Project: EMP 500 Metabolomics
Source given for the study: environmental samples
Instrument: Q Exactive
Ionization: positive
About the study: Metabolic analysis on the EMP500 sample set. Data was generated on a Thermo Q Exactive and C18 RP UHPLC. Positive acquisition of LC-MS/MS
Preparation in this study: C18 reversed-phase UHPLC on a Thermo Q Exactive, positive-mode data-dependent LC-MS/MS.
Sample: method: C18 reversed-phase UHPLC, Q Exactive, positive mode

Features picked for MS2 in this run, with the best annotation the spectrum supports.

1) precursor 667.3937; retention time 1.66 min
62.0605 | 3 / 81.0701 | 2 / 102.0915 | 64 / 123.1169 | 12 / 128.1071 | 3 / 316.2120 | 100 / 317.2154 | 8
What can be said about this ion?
Unassigned.

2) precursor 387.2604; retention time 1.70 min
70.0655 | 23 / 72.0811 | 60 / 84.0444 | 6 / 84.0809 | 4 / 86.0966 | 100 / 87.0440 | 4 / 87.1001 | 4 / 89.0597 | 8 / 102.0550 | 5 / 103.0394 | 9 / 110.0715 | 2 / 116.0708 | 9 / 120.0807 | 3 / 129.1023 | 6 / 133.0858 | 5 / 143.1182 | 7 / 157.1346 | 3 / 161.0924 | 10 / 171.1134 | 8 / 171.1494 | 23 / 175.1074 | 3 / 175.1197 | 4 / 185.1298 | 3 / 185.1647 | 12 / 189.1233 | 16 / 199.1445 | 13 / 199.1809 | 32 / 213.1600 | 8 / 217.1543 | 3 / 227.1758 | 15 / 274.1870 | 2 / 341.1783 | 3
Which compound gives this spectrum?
C18H35N4O5+; most likely C18H34N4O5 as [M+H]+. No structure assigned.

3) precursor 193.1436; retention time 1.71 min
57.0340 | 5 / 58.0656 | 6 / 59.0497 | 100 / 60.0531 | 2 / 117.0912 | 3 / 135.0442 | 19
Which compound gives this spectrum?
Peaks explained: 59.0497 C3H7O+, 57.0340 C3H5O+. C9H21O4+; most likely C9H20O4 as [M+H]+. No structure assigned. Likely class: Organooxygen compounds.
Chance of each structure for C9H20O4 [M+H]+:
  2-[2-(2-hydroxypropoxy)propoxy]propan-1-ol, CC(O)COC(C)COC(C)CO (34%)
  3-[3-(3-hydroxypropoxy)propoxy]propan-1-ol, OCCCOCCCOCCCO (28%)
  1-[2-(2-hydroxypropoxy)propoxy]propan-2-ol, CC(O)COCC(C)OCC(C)O (5%)
  something else (33%)

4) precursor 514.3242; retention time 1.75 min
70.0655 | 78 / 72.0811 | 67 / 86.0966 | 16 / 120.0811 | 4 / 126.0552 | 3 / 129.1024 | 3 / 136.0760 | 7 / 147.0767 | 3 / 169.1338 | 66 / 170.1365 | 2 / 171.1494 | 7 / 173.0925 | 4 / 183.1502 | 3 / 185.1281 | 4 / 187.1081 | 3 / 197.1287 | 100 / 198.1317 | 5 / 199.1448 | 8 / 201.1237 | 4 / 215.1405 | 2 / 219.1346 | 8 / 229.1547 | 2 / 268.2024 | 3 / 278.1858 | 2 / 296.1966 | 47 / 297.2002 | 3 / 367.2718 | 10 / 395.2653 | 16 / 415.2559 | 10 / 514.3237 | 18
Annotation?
Fragment formulas: 395.2653 C20H35N4O4+, 296.1966 C15H26N3O3+, 197.1287 C10H17N2O2+, 169.1338 C9H17N2O+, 72.0811 C4H10N+, 70.0655 C4H8N+. C24H44N5O7+; most likely C24H43N5O7 as [M+H]+. No structure assigned. Likely class: Polypeptides.
Chance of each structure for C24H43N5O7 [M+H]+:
  CC(C)C(N)C(=O)N1CCCC1C(=O)NC(C(=O)NC(C(=O)NC(C(=O)O)C(C)O)C(C)C)C(C)C (in silico) (12%)
  something else (88%)

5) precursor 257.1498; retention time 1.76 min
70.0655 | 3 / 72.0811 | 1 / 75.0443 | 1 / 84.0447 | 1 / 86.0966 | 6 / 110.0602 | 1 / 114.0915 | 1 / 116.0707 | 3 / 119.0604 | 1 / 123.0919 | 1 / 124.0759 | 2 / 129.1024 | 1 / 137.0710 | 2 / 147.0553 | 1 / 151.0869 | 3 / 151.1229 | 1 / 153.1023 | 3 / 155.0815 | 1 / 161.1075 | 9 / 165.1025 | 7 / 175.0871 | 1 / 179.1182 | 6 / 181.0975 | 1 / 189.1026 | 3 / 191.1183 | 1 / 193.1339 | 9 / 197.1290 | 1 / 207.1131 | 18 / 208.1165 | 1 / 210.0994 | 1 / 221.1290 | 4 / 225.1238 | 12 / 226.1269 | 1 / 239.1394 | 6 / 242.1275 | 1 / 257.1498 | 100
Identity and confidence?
C12H21N2O4+; most likely C12H20N2O4 as [M+H]+. No structure assigned.

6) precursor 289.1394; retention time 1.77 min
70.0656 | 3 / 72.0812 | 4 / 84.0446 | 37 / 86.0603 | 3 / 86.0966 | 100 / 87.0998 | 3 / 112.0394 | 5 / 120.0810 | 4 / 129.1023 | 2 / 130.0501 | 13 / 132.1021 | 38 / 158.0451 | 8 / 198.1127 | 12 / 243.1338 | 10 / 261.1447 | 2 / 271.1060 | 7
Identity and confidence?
Peaks explained: 243.1338 C11H19N2O4+, 198.1127 C10H16NO3+, 132.1021 C6H14NO2+, 130.0501 C5H8NO3+, 86.0966 C5H12N+, 84.0446 C4H6NO+. C12H21N2O6+; most likely C12H20N2O6 as [M+H]+. No structure assigned. Likely class: Carboxylic acids and derivatives.

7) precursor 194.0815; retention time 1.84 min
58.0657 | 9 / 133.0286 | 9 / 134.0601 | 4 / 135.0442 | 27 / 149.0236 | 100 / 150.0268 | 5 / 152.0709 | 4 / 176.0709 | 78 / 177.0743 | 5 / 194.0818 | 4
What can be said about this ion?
Fragments: 176.0709 C10H10NO2+, 149.0236 C8H5O3+, 135.0442 C8H7O2+, 58.0657 C3H8N+. C10H12NO3+; most likely C10H11NO3 as [M+H]+. No structure assigned.
Chance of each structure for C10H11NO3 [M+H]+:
  2-(dimethylcarbamoyl)benzoic acid, CN(C)C(=O)c1ccccc1C(=O)O (10%)
  2-(ethylcarbamoyl)benzoic acid, CCNC(=O)c1ccccc1C(=O)O (in silico) (7%)
  something else (83%)

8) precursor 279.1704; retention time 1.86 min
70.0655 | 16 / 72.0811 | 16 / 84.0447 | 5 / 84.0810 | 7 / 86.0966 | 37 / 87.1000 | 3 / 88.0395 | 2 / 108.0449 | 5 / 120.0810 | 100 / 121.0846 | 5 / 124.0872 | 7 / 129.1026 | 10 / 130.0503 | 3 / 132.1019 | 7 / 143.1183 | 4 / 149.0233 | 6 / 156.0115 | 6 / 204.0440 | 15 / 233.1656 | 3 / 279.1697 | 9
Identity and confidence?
Tentative: H-Leu-Phe-OH (C15H22N2O3, [M+H]+), CC(C)CC(N)C(=O)NC(Cc1ccccc1)C(=O)O, or a close isomer. The spectrum does not separate it from H-Phe-Leu-OH (CC(C)CC(NC(=O)C(N)Cc1ccccc1)C(=O)O). Class: Organic acids and derivatives / Carboxylic acids and derivatives.

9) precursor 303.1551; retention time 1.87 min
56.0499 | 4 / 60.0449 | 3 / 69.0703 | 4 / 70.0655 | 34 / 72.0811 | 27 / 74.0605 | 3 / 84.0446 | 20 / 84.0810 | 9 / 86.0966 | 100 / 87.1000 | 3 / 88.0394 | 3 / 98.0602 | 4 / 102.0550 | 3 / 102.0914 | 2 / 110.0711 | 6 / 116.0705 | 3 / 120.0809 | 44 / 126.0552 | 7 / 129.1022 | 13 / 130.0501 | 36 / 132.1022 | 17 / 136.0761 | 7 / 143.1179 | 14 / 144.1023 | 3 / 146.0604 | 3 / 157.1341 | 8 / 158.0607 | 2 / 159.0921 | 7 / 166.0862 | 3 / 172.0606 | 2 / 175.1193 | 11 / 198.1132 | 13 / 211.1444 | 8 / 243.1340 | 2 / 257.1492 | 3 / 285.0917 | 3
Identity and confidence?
Assigned ions: 130.0501 C5H8NO3+, 120.0809 C8H10N+, 86.0966 C5H12N+, 84.0446 C4H6NO+, 72.0811 C4H10N+, 70.0655 C4H8N+. C13H23N2O6+; most likely C13H22N2O6 as [M+H]+. No structure assigned. Likely class: Carboxylic acids and derivatives.

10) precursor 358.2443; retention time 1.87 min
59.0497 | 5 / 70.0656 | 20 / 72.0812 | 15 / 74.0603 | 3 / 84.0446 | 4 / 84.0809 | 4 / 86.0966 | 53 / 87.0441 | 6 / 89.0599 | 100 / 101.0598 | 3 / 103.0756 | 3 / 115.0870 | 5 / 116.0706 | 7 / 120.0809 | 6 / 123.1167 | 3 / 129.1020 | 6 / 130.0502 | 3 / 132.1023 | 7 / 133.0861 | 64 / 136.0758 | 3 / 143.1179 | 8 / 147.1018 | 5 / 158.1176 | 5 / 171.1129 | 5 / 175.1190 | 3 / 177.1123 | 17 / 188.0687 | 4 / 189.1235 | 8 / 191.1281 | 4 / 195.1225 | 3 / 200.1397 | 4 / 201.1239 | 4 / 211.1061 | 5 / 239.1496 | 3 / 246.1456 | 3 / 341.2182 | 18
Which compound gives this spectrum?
Ion formula C15H36NO8+; adduct and structure open. Likely class: Organooxygen compounds.

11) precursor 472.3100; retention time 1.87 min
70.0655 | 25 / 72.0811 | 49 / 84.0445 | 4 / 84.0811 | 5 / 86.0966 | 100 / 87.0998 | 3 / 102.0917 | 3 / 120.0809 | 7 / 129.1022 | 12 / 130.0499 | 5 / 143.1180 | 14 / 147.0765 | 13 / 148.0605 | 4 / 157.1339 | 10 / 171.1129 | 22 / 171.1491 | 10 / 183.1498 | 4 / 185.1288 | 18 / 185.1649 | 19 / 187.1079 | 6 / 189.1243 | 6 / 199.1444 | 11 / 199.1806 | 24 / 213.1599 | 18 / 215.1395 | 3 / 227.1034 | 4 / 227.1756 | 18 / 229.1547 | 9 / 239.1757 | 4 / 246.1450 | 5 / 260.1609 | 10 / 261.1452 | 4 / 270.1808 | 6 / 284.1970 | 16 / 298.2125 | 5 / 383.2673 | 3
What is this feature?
Peaks explained: 86.0966 C5H12N+, 72.0811 C4H10N+. C22H42N5O6+; most likely C22H41N5O6 as [M+H]+. No structure assigned.

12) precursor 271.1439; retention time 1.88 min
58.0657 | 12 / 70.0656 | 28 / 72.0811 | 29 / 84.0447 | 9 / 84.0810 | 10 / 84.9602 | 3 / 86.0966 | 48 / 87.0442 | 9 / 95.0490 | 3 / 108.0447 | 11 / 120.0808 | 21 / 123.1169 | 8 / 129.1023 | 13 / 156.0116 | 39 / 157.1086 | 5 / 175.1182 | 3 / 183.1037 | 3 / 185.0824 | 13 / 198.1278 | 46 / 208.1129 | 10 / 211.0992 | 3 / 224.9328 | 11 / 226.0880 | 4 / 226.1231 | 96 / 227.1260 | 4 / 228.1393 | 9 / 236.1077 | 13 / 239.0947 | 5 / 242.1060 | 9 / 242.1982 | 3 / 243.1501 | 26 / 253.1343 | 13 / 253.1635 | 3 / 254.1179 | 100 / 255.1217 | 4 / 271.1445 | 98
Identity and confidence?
Fragments: 254.1179 C16H16NO2+, 226.1231 C15H16NO+. C16H19N2O2+; most likely C16H18N2O2 as [M+H]+. No structure assigned.
Chance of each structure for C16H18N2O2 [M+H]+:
  CC=C1C2C=C(C)CC1(NC=O)c1ccc(=O)[nH]c1C2 (6%)
  CC(=CCc1ccc2c(c1)NC(=O)C2=C(C)C)C(N)=O (4%)
  something else (90%)
